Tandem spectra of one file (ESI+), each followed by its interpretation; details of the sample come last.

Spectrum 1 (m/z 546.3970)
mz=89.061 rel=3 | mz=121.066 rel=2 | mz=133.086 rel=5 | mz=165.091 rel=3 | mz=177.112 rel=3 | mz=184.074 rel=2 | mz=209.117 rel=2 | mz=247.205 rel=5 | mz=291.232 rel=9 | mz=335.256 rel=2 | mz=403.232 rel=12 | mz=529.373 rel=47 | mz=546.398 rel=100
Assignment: C29H56NO8+; most likely C29H52O8 as [M+NH4]+. No structure assigned. RT = 84 s.
Candidates for C29H52O8 [M+NH4]+, with the chance of each: CCCCCCC(C)(C)c1ccc(OCCOCCOCCOCCOCCOCCOCCO)cc1 31% | CCCCCCCCCc1ccc(OCCOCCOCCOCCOCCOCCOCCO)cc1 15% | CCC(C)CCC(CC)c1ccc(OCCOCCOCCOCCOCCOCCOCCO)cc1 5% | CC(C)CCCCCCc1ccc(OCCOCCOCCOCCOCCOCCOCCO)cc1 4% | not listed 45%
Assigned peaks: 121.066 C8H9O+ | 165.091 C10H13O2+ | 209.117 C12H17O3+ | 247.205 C17H27O+ | 291.232 C19H31O2+ | 403.232 C20H35O8+ | 529.373 C29H53O8+ (loss of NH3) | 546.398 C29H56NO8+ (precursor)

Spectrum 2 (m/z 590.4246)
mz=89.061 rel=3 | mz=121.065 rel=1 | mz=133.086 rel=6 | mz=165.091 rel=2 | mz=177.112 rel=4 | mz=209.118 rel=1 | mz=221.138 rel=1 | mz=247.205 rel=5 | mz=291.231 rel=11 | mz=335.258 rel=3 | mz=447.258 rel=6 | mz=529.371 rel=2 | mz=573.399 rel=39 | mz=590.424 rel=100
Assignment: C31H60NO9+; most likely C31H56O9 as [M+NH4]+. No structure assigned. RT = 85 s.
Candidates for C31H56O9 [M+NH4]+, with the chance of each: CCCCCCCCCc1ccc(OCCOCCOCCOCCOCCOCCOCCOCCO)cc1 43% | CCCCCCC(C)(C)c1ccc(OCCOCCOCCOCCOCCOCCOCCOCCO)cc1 11% | CCCCC(CCCC)c1ccc(OCCOCCOCCOCCOCCOCCOCCOCCO)cc1 4% | CCC(C)CCC(CC)c1ccc(OCCOCCOCCOCCOCCOCCOCCOCCO)cc1 4% | not listed 38%
Assigned peaks: 165.091 C10H13O2+ | 247.205 C17H27O+ | 291.231 C19H31O2+ | 447.258 C22H39O9+ | 573.399 C31H57O9+ (loss of NH3) | 590.424 C31H60NO9+ (precursor)

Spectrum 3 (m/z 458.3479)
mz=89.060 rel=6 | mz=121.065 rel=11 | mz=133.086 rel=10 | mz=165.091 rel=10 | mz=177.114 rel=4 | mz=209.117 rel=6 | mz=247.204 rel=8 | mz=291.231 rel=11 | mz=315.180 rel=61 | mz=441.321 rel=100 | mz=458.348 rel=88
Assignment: C25H48NO6+; most likely C25H44O6 as [M+NH4]+. No structure assigned. RT = 92 s.
Candidates for C25H44O6 [M+NH4]+, with the chance of each: CCCCCCC(C)(C)c1ccc(OCCOCCOCCOCCOCCO)cc1 50% | CCCCCCCCCc1ccc(OCCOCCOCCOCCOCCO)cc1 6% | CCC(C)CCC(CC)c1ccc(OCCOCCOCCOCCOCCO)cc1 4% | CCCCCC(C)(CC)c1ccc(OCCOCCOCCOCCOCCO)cc1 4% | not listed 36%
Assigned peaks: 121.065 C8H9O+ | 165.091 C10H13O2+ | 209.117 C12H17O3+ | 315.180 C16H27O6+ | 441.321 C25H45O6+ (loss of NH3) | 458.348 C25H48NO6+ (precursor)

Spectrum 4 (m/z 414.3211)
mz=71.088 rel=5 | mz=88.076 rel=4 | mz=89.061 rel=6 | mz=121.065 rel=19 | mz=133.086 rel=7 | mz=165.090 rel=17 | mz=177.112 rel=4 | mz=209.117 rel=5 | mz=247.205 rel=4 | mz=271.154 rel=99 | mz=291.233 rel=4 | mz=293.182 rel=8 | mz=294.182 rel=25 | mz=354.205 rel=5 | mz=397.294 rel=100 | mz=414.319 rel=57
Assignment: C23H44NO5+; most likely C23H40O5 as [M+NH4]+. No structure assigned. RT = 99 s.
Candidates for C23H40O5 [M+NH4]+, with the chance of each: CCCCCCC(C)(C)c1ccc(OCCOCCOCCOCCO)cc1 30% | not listed 70%
Assigned peaks: 121.065 C8H9O+ | 165.090 C10H13O2+ | 209.117 C12H17O3+ | 271.154 C14H23O5+ | 397.294 C23H41O5+ (loss of NH3) | 414.319 C23H44NO5+ (precursor)

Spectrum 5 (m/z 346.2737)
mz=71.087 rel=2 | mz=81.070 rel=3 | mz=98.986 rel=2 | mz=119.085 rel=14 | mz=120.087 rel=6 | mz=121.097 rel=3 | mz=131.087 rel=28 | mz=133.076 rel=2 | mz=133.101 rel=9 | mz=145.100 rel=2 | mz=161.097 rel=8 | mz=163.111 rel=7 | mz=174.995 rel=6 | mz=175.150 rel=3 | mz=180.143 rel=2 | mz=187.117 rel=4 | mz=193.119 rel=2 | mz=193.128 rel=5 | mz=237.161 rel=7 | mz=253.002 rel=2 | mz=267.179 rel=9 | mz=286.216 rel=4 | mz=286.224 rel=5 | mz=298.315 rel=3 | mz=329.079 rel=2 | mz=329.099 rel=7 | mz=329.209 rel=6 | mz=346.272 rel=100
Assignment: Composition C22H36NO2+; not identified further. RT = 102 s.
Assigned peaks: 81.070 C6H9+ | 119.085 C9H11+ | 131.087 C10H11+ | 133.101 C10H13+ | 145.100 C11H13+ | 161.097 C11H13O+ | 163.111 C11H15O+ | 286.216 C19H28NO+ (loss of C3H8O) | 346.272 C22H36NO2+ (precursor)

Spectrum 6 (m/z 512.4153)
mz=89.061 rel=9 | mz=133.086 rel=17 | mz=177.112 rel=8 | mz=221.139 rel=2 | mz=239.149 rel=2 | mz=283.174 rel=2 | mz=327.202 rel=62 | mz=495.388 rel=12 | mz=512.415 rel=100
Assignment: C26H58NO8+; most likely C26H54O8 as [M+NH4]+. No structure assigned. RT = 103 s.
Candidates for C26H54O8 [M+NH4]+, with the chance of each: Dodecylheptaglycol, CCCCCCCCCCCCOCCOCCOCCOCCOCCOCCOCCO 18% | CCCCCCCCCCC(C)OCCOCCOCCOCCOCCOCCOCCO (in silico) 7% | CCCCCCCC(CCCC)OCCOCCOCCOCCOCCOCCOCCO 6% | not listed 69%
Assigned peaks: 89.061 C4H9O2+ | 133.086 C6H13O3+ | 177.112 C8H17O4+ | 327.202 C14H31O8+ | 495.388 C26H55O8+ (loss of NH3) | 512.415 C26H58NO8+ (precursor)

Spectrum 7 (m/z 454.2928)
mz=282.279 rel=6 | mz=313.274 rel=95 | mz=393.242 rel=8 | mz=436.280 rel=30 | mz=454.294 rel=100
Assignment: LPE 16:0, C21H44NO7P, [M+H]+; lysophosphatidylethanolamine by its class-specific fragments. RT = 104 s.
Assigned peaks: 282.279 C18H36NO+ | 313.274 C19H37O3+ | 393.242 C19H38O6P+ (loss of C2H7NO) | 436.280 C21H43NO6P+ (loss of H2O) | 454.294 C21H45NO7P+ (precursor)

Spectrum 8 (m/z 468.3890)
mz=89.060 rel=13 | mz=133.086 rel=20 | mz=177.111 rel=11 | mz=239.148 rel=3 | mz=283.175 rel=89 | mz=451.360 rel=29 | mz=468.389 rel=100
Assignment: C24H54NO7+; most likely C24H50O7 as [M+NH4]+. No structure assigned. RT = 105 s.
Candidates for C24H50O7 [M+NH4]+, with the chance of each: Hexaethylene glycol monododecyl ether, CCCCCCCCCCCCOCCOCCOCCOCCOCCOCCO 45% | CCCCCCCCCCC(C)OCCOCCOCCOCCOCCOCCO (in silico) 4% | CCCCCCCC(CCCC)OCCOCCOCCOCCOCCOCCO 3% | not listed 48%
Assigned peaks: 283.175 C12H27O7+ | 451.360 C24H51O7+ (loss of NH3) | 468.389 C24H54NO7+ (precursor)

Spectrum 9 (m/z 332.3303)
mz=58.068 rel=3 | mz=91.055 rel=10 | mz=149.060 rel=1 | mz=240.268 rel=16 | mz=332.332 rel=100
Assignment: Benzyl-dimethyl-tetradecylammonium, CCCCCCCCCCCCCC[N+](C)(C)Cc1ccccc1 or a close isomer (C23H42N, [M]+). RT = 111 s.
Candidates for C23H42N [M]+, with the chance of each: Benzyl-dimethyl-tetradecylammonium, CCCCCCCCCCCCCC[N+](C)(C)Cc1ccccc1 96% | not listed 4%
Assigned peaks: 91.055 C7H7+ | 240.268 C16H34N+ (loss of C7H8) | 332.332 C23H42N+ (precursor)

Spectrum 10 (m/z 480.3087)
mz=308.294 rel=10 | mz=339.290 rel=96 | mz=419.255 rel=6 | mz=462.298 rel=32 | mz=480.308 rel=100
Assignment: Fragments are those of a lysophosphatidylethanolamine. Mass fits LPE 18:1, C23H46NO7P, as [M+H]+. RT = 118 s.
Assigned peaks: 308.294 C20H38NO+ | 339.290 C21H39O3+ | 419.255 C21H40O6P+ (loss of C2H7NO) | 462.298 C23H45NO6P+ (loss of H2O) | 480.308 C23H47NO7P+ (precursor)

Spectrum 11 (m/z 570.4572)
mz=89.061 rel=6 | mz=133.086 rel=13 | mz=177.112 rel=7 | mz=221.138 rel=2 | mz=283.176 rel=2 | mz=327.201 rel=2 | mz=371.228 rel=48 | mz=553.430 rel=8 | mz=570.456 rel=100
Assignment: C29H64NO9+; most likely C29H60O9 as [M+NH4]+. No structure assigned. RT = 124 s.
Candidates for C29H60O9 [M+NH4]+, with the chance of each: CCCCCCCCCCCC(C)OCCOCCOCCOCCOCCOCCOCCOCCO 23% | CCCCCCCCCCCCCOCCOCCOCCOCCOCCOCCOCCOCCO 6% | CCCCCCC(CCCCCC)OCCOCCOCCOCCOCCOCCOCCOCCO (in silico) 3% | not listed 68%
Assigned peaks: 89.061 C4H9O2+ | 133.086 C6H13O3+ | 177.112 C8H17O4+ | 283.176 C12H27O7+ | 327.201 C14H31O8+ | 371.228 C16H35O9+ | 553.430 C29H61O9+ (loss of NH3) | 570.456 C29H64NO9+ (precursor)

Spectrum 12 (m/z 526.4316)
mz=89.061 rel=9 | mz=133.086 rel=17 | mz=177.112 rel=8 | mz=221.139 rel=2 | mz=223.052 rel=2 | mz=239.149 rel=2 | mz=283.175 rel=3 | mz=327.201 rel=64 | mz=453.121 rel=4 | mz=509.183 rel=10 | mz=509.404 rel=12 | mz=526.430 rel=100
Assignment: C27H60NO8+; most likely C27H56O8 as [M+NH4]+. No structure assigned. Class: Organooxygen compounds. RT = 125 s.
Assigned peaks: 283.175 C12H27O7+ | 327.201 C14H31O8+ | 509.404 C27H57O8+ (loss of NH3) | 526.430 C27H60NO8+ (precursor)

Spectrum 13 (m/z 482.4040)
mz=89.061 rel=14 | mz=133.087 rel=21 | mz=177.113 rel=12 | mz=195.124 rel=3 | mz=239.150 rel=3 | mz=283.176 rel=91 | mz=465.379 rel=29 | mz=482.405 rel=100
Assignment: C25H56NO7+; most likely C25H52O7 as [M+NH4]+. No structure assigned. Class: Organooxygen compounds. RT = 130 s.
Candidates for C25H52O7 [M+NH4]+, with the chance of each: CCCCCCCCCCCCCOCCOCCOCCOCCOCCOCCO 20% | CCCCCCCCCCCC(C)OCCOCCOCCOCCOCCOCCO (in silico) 10% | not listed 70%
Assigned peaks: 283.176 C12H27O7+ | 465.379 C25H53O7+ (loss of NH3) | 482.405 C25H56NO7+ (precursor)

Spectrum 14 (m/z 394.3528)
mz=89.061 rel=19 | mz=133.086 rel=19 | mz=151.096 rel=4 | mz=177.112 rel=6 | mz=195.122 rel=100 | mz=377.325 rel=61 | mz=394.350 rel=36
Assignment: C21H48NO5+; most likely C21H44O5 as [M+NH4]+. No structure assigned. RT = 138 s.
Candidates for C21H44O5 [M+NH4]+, with the chance of each: 2-[2-[2-(2-tridecoxyethoxy)ethoxy]ethoxy]ethanol, CCCCCCCCCCCCCOCCOCCOCCOCCO 26% | 2-[2-[2-[2-(11-methyldodecoxy)ethoxy]ethoxy]ethoxy]ethanol, CC(C)CCCCCCCCCCOCCOCCOCCOCCO 3% | not listed 71%
Assigned peaks: 195.122 C8H19O5+ | 377.325 C21H45O5+ (loss of NH3) | 394.350 C21H48NO5+ (precursor)

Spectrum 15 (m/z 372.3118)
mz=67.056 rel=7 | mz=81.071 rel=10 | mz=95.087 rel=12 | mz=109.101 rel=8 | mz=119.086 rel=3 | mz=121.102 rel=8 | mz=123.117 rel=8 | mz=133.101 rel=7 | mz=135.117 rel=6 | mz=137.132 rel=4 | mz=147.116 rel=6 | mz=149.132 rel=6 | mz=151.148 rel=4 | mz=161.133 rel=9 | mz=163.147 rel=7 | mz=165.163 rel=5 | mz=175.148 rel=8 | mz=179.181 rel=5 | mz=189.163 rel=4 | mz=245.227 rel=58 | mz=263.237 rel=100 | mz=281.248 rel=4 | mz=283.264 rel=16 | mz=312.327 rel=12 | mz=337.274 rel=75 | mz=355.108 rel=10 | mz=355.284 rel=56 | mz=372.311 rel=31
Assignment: Lipid MG 18:2 (C21H38O4, [M+NH4]+); chains and positions are not fixed. RT = 140 s.
Assigned peaks: 109.101 C8H13+ | 121.102 C9H13+ | 123.117 C9H15+ | 133.101 C10H13+ | 135.117 C10H15+ | 147.116 C11H15+ | 149.132 C11H17+ | 161.133 C12H17+ | 163.147 C12H19+ | 165.163 C12H21+ | 175.148 C13H19+ | 189.163 C14H21+ | 245.227 C18H29+ | 263.237 C18H31O+ | 281.248 C18H33O2+ (loss of C3H9NO2) | 283.264 C18H35O2+ (loss of C3H7NO2) | 337.274 C21H37O3+ (loss of H2O + NH3) | 355.284 C21H39O4+ (loss of NH3) | 372.311 C21H42NO4+ (precursor)

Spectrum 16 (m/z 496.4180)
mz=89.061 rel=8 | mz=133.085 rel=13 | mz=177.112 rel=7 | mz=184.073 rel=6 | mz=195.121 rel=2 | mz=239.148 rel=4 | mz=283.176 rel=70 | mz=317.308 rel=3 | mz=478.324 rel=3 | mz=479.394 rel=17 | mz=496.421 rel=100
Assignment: C26H58NO7+; most likely C26H54O7 as [M+NH4]+. No structure assigned. RT = 146 s.
Candidates for C26H54O7 [M+NH4]+, with the chance of each: 3,6,9,12,15,18-Hexaoxadotriacontan-1-ol, CCCCCCCCCCCCCCOCCOCCOCCOCCOCCOCCO 30% | CCCCCCCCCCCCC(C)OCCOCCOCCOCCOCCOCCO (in silico) 7% | not listed 63%
Assigned peaks: 239.148 C10H23O6+ | 283.176 C12H27O7+ | 479.394 C26H55O7+ (loss of NH3) | 496.421 C26H58NO7+ (precursor)

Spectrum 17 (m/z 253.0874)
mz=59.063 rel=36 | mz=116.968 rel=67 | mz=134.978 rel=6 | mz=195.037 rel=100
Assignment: Not annotated. RT = 147 s

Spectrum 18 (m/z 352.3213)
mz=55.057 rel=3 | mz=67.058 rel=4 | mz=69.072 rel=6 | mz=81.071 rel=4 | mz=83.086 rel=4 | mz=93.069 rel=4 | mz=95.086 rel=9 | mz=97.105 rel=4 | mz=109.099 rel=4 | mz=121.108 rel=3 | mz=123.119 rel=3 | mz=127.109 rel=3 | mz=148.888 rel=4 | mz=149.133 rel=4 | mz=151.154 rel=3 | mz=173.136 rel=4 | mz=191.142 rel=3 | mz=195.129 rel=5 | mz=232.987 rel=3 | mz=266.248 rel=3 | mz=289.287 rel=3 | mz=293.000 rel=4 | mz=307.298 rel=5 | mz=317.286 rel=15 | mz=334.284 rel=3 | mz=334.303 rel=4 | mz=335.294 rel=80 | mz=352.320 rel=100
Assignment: Composition C22H42NO2+; not identified further. RT = 150 s.
Assigned peaks: 81.071 C6H9+ | 83.086 C6H11+ | 93.069 C7H9+ | 95.086 C7H11+ | 149.133 C11H17+ | 266.248 C17H32NO+ (loss of C5H10O) | 307.298 C21H39O+ (loss of CH3NO) | 317.286 C22H37O+ (loss of H2O + NH3) | 335.294 C22H39O2+ (loss of NH3) | 352.320 C22H42NO2+ (precursor)

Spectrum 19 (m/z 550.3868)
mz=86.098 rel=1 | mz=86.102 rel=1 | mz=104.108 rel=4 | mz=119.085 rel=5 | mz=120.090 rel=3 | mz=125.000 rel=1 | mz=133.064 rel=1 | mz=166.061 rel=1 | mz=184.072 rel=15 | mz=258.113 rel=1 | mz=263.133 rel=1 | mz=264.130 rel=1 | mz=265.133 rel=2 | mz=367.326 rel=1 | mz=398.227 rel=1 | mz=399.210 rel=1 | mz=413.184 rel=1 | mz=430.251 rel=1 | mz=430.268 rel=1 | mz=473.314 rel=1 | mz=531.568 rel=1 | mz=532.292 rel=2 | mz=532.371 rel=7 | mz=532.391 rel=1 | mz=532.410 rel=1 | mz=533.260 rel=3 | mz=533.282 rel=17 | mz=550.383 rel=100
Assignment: Lipid: LPC 20:1 (C28H56NO7P, [M+H]+). Double-bond position and branching are not determined. RT = 164 s.
Assigned peaks: 104.108 C5H14NO+ | 119.085 C9H11+ | 125.000 C2H6O4P+ | 133.064 C9H9O+ | 184.072 C5H15NO4P+ | 550.383 C28H57NO7P+ (precursor)

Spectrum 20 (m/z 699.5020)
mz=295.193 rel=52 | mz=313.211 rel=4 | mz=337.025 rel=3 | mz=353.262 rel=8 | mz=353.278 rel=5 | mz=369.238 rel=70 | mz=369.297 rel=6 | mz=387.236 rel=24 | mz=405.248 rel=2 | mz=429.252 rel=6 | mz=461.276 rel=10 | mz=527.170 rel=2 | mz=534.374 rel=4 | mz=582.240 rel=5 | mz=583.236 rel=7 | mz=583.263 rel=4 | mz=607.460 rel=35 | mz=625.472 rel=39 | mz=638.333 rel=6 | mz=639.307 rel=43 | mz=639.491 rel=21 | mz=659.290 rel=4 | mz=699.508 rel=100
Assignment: Not annotated. RT = 166 s

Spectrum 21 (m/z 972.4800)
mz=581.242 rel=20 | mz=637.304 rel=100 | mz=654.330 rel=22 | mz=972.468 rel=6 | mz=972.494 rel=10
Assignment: Not annotated. RT = 167 s

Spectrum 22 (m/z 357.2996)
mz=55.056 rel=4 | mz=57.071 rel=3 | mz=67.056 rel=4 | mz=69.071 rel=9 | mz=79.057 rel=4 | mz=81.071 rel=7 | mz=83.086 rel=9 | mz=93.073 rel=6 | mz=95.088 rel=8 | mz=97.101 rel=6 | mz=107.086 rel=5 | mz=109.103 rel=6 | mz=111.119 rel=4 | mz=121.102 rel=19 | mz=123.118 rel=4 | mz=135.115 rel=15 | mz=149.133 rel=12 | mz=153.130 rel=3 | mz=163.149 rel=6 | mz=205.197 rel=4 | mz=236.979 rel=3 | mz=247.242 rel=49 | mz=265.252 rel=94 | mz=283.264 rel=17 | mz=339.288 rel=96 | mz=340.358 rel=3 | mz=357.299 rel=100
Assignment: [M+H]+ of MG 18:1, C21H40O4; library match, given at the level the spectrum supports. RT = 189 s.
Assigned peaks: 81.071 C6H9+ | 83.086 C6H11+ | 97.101 C7H13+ | 107.086 C8H11+ | 121.102 C9H13+ | 149.133 C11H17+ | 163.149 C12H19+ | 247.242 C18H31+ | 265.252 C18H33O+ (loss of C3H8O3) | 283.264 C18H35O2+ (loss of C3H6O2) | 339.288 C21H39O3+ (loss of H2O) | 357.299 C21H41O4+ (precursor)

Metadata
Source: Mus musculus
Sample: treatment: control diet; time: 36 weeks of age; strain: BL6 (C57BL/6J); method: QTOF positive mode; material: sciatic nerve; genotype: db/+ heterozygote
Project: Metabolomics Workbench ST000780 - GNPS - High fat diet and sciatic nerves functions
Keywords: Metabolomics Workbench, ST000780, MS analysis
